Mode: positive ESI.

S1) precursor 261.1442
strong (>30%): 84.0445 [C4H6NO+] 86.0965 [C5H12N+] 132.1019 [C6H14NO2+]
medium (5-30%): 130.0499 [C5H8NO3+] 198.1124 [C10H16NO3+ loss of CH5NO2] 244.1178 [C11H18NO5+ loss of NH3]
weak (<5%): 69.0702 87.1000 170.1169 [C9H16NO2+ loss of C2H5NO3] 237.9066
-> Level 2: gamma-Glutamylleucine | C11H20N2O5 | [M+H]+ | CC(C)CC(NC(=O)CCC(N)C(=O)O)C(=O)O No standard was run, so an isomer is possible. Belongs to Carboxylic acids and derivatives. Retention time: 53 s.

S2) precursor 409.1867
strong (>30%): 188.0705 [C11H10NO2+]
medium (5-30%): 146.0600 [C9H8NO+] 189.0739 205.0972 [C11H13N2O2+]
weak (<5%): 144.0807 159.0916
-> Ion formula C22H25N4O4+; adduct and structure open. Likely class: Indoles and derivatives. Retention time: 51 s.
Ranked candidates for C11H12N2O2 [2M+H]+: 0.30 Tryptophan, NC(Cc1c[nH]c2ccccc12)C(=O)O; 0.70 not listed

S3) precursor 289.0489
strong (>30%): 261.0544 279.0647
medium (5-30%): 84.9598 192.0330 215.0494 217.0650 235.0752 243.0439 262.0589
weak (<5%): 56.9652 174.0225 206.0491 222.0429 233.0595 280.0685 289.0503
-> No confident match or formula. Retention time: 49 s.

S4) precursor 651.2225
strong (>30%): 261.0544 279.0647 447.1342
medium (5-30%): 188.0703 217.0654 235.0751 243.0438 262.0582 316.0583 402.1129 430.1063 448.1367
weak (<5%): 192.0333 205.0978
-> Unknown. Retention time: 53 s.

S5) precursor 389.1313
strong (>30%): 86.0965 [C5H12N+] 269.0896 [C13H14N2NaO3+] 389.1322 [C17H22N2NaO7+ precursor]
medium (5-30%): 96.0056 [C2H3NNaO2+] 130.0654 [C9H8N+] 143.0318 [C4H8NaO4+] 159.0765 [C6H11N2O3+] 178.0627 [C11H9NNa+] 182.0574 [C10H9NNaO+] 187.0712 [C7H11N2O4+] 196.0738 [C11H11NNaO+] 201.0622 203.1396 [C9H19N2O3+] 210.0523 [C11H9NNaO2+] 227.0787 [C11H12N2NaO2+] 345.1420 [C16H22N2NaO5+ loss of CO2]
weak (<5%): 202.0669 207.0882 261.0546 270.0930 327.1314 [C16H20N2NaO4+ loss of CH2O3] 340.8216
-> C17H22N2NaO7+; most likely C17H22N2O7 as [M+Na]+. No structure assigned. Likely class: Carboxylic acids and derivatives. Retention time: 49 s.
Ranked candidates for C17H22N2O7 [M+Na]+: 0.20 O=CC(NC(Cc1c[nH]c2ccccc12)C(=O)O)C(O)C(O)C(O)CO (in silico); 0.80 not listed
